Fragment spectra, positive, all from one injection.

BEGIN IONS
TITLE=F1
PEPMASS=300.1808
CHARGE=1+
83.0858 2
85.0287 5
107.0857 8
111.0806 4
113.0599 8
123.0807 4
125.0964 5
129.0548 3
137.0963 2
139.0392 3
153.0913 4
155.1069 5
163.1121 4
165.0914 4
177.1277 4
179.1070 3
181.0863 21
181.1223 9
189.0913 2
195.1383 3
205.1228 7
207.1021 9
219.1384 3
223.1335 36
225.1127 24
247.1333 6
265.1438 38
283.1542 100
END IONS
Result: Likely formula C15H22O5 ([M+NH4]+, ion C15H26NO5+). Retention time: 393 s.
Fragment ions: 85.0287 C4H5O2+ | 107.0857 C8H11+ | 111.0806 C7H11O+ | 113.0599 C6H9O2+ | 123.0807 C8H11O+ | 125.0964 C8H13O+ | 153.0913 C9H13O2+ | 155.1069 C9H15O2+ | 181.0863 C10H13O3+ | 181.1223 C11H17O2+ | 205.1228 C13H17O2+ loss of C2H9NO3 | 207.1021 C12H15O3+ loss of C3H11NO2 | 223.1335 C13H19O3+ loss of C2H7NO2 | 225.1127 C12H17O4+ loss of C3H9NO | 247.1333 C15H19O3+ loss of 2 H2O + NH3 | 265.1438 C15H21O4+ loss of H2O + NH3 | 283.1542 C15H23O5+ loss of NH3

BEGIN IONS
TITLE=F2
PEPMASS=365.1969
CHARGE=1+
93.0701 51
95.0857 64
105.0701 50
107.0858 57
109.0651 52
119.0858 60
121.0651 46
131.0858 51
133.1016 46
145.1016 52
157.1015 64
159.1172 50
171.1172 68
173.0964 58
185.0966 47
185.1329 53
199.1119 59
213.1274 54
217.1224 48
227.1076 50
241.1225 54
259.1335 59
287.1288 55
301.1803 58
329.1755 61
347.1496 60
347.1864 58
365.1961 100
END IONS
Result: Likely formula C20H28O6 ([M+H]+, ion C20H29O6+). Retention time: 394 s.
Fragment ions: 93.0701 C7H9+ | 95.0857 C7H11+ | 105.0701 C8H9+ | 107.0858 C8H11+ | 109.0651 C7H9O+ | 119.0858 C9H11+ | 121.0651 C8H9O+ | 131.0858 C10H11+ | 133.1016 C10H13+ | 145.1016 C11H13+ | 157.1015 C12H13+ | 159.1172 C12H15+ | 171.1172 C13H15+ | 173.0964 C12H13O+ | 185.0966 C13H13O+ | 185.1329 C14H17+ | 199.1119 C14H15O+ | 213.1274 C15H17O+ | 217.1224 C14H17O2+ | 259.1335 C16H19O3+ | 287.1288 C17H19O4+ loss of C3H10O2 | 301.1803 C19H25O3+ loss of CH2O2 + H2O | 329.1755 C20H25O4+ loss of 2 H2O | 347.1864 C20H27O5+ loss of H2O | 365.1961 C20H29O6+ precursor

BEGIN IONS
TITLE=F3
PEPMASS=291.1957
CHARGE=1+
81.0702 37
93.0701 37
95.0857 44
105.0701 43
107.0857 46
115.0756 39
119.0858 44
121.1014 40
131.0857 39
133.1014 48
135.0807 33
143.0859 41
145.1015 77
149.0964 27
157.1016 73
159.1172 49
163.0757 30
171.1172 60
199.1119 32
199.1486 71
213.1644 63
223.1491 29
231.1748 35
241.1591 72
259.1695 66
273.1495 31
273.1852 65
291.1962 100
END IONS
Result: Composition C18H27O3+; not identified further. Retention time: 393 s.
Fragment ions: 81.0702 C6H9+ | 93.0701 C7H9+ | 95.0857 C7H11+ | 105.0701 C8H9+ | 107.0857 C8H11+ | 115.0756 C6H11O2+ | 119.0858 C9H11+ | 121.1014 C9H13+ | 131.0857 C10H11+ | 133.1014 C10H13+ | 135.0807 C9H11O+ | 143.0859 C11H11+ | 145.1015 C11H13+ | 149.0964 C10H13O+ | 157.1016 C12H13+ | 159.1172 C12H15+ | 163.0757 C10H11O2+ | 171.1172 C13H15+ | 199.1486 C15H19+ loss of C3H8O3 | 213.1644 C16H21+ loss of C2H6O3 | 223.1491 C17H19+ loss of CH8O3 | 231.1748 C16H23O+ loss of C2H4O2 | 241.1591 C17H21O+ loss of CH6O2 | 259.1695 C17H23O2+ loss of CH4O | 273.1852 C18H25O2+ loss of H2O | 291.1962 C18H27O3+ precursor

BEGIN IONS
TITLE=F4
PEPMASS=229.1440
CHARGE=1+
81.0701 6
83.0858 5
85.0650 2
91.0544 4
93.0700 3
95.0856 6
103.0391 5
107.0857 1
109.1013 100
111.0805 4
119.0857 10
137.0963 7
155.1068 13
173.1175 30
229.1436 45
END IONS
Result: Composition C12H21O4+; not identified further. Retention time: 396 s.
Fragment ions: 81.0701 C6H9+ | 83.0858 C6H11+ | 91.0544 C7H7+ | 95.0856 C7H11+ | 103.0391 C4H7O3+ | 109.1013 C8H13+ | 111.0805 C7H11O+ | 119.0857 C9H11+ | 137.0963 C9H13O+ loss of C3H8O3 | 155.1068 C9H15O2+ loss of C3H6O2 | 173.1175 C9H17O3+ loss of C3H4O | 229.1436 C12H21O4+ precursor

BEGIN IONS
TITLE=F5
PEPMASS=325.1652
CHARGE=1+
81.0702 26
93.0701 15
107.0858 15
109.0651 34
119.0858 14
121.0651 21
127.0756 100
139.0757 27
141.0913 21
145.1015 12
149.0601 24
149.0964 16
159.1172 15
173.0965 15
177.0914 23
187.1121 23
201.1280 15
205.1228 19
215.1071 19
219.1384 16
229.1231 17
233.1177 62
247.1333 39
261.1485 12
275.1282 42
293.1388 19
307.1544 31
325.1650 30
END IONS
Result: Likely formula C17H24O6 ([M+H]+, ion C17H25O6+). Retention time: 397 s.
Fragment ions: 81.0702 C6H9+ | 93.0701 C7H9+ | 107.0858 C8H11+ | 109.0651 C7H9O+ | 119.0858 C9H11+ | 121.0651 C8H9O+ | 127.0756 C7H11O2+ | 139.0757 C8H11O2+ | 141.0913 C8H13O2+ | 145.1015 C11H13+ | 149.0601 C9H9O2+ | 149.0964 C10H13O+ | 159.1172 C12H15+ | 173.0965 C12H13O+ | 177.0914 C11H13O2+ | 187.1121 C13H15O+ | 201.1280 C14H17O+ | 205.1228 C13H17O2+ | 215.1071 C14H15O2+ | 219.1384 C14H19O2+ | 229.1231 C15H17O2+ loss of C2H8O4 | 233.1177 C14H17O3+ loss of C3H8O3 | 247.1333 C15H19O3+ loss of C2H6O3 | 261.1485 C16H21O3+ loss of CH2O2 + H2O | 275.1282 C16H19O4+ loss of CH6O2 | 293.1388 C16H21O5+ loss of CH4O | 307.1544 C17H23O5+ loss of H2O | 325.1650 C17H25O6+ precursor

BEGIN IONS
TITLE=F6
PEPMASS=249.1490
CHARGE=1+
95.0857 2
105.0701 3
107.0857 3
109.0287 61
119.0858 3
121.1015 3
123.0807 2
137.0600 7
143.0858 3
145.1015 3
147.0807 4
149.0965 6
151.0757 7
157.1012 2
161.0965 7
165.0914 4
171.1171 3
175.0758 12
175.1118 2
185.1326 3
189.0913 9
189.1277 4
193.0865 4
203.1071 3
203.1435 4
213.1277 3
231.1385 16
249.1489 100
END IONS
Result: Composition C15H21O3+; not identified further. Retention time: 393 s.
Fragment ions: 95.0857 C7H11+ | 105.0701 C8H9+ | 107.0857 C8H11+ | 109.0287 C6H5O2+ | 119.0858 C9H11+ | 121.1015 C9H13+ | 137.0600 C8H9O2+ | 143.0858 C11H11+ | 145.1015 C11H13+ | 147.0807 C10H11O+ | 149.0965 C10H13O+ | 151.0757 C9H11O2+ loss of C6H10O | 161.0965 C11H13O+ loss of C4H8O2 | 165.0914 C10H13O2+ loss of C5H8O | 171.1171 C13H15+ loss of C2H6O3 | 175.0758 C11H11O2+ loss of C4H10O | 185.1326 C14H17+ loss of CH2O2 + H2O | 189.0913 C12H13O2+ loss of C3H8O | 189.1277 C13H17O+ loss of C2H4O2 | 193.0865 C11H13O3+ loss of C4H8 | 203.1071 C13H15O2+ loss of C2H6O | 203.1435 C14H19O+ loss of CH2O2 | 213.1277 C15H17O+ loss of 2 H2O | 231.1385 C15H19O2+ loss of H2O | 249.1489 C15H21O3+ precursor

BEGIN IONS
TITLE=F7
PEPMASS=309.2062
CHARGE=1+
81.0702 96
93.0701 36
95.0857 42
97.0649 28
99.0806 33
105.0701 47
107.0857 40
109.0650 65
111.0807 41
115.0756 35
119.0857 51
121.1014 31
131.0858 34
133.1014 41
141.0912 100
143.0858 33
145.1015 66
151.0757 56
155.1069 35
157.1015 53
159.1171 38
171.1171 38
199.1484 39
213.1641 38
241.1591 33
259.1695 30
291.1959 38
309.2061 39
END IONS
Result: Composition C18H29O4+; not identified further. Retention time: 393 s.
Fragment ions: 81.0702 C6H9+ | 93.0701 C7H9+ | 95.0857 C7H11+ | 97.0649 C6H9O+ | 99.0806 C6H11O+ | 105.0701 C8H9+ | 107.0857 C8H11+ | 109.0650 C7H9O+ | 111.0807 C7H11O+ | 115.0756 C6H11O2+ | 119.0857 C9H11+ | 121.1014 C9H13+ | 131.0858 C10H11+ | 133.1014 C10H13+ | 141.0912 C8H13O2+ | 143.0858 C11H11+ | 145.1015 C11H13+ | 151.0757 C9H11O2+ | 155.1069 C9H15O2+ | 157.1015 C12H13+ | 159.1171 C12H15+ | 199.1484 C15H19+ | 213.1641 C16H21+ loss of C2H8O4 | 241.1591 C17H21O+ loss of CH8O3 | 259.1695 C17H23O2+ loss of CH6O2 | 291.1959 C18H27O3+ loss of H2O | 309.2061 C18H29O4+ precursor

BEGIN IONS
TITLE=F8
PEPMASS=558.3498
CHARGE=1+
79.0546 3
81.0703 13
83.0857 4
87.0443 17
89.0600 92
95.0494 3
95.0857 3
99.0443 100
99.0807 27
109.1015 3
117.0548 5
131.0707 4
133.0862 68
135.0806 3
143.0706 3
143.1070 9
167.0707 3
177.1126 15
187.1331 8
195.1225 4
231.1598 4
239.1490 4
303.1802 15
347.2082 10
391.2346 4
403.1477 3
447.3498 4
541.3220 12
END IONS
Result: Likely formula C25H48O12 ([M+NH4]+, ion C25H52NO12+). Retention time: 395 s.
Fragment ions: 81.0703 C6H9+ | 87.0443 C4H7O2+ | 89.0600 C4H9O2+ | 99.0443 C5H7O2+ | 99.0807 C6H11O+ | 117.0548 C5H9O3+ | 133.0862 C6H13O3+ | 143.1070 C8H15O2+ | 177.1126 C8H17O4+ | 187.1331 C10H19O3+ | 195.1225 C8H19O5+ | 303.1802 C15H27O6+ | 541.3220 C25H49O12+ loss of NH3

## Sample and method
Source given for the study: environmental samples
Mass spectrometer: Q Exactive
Study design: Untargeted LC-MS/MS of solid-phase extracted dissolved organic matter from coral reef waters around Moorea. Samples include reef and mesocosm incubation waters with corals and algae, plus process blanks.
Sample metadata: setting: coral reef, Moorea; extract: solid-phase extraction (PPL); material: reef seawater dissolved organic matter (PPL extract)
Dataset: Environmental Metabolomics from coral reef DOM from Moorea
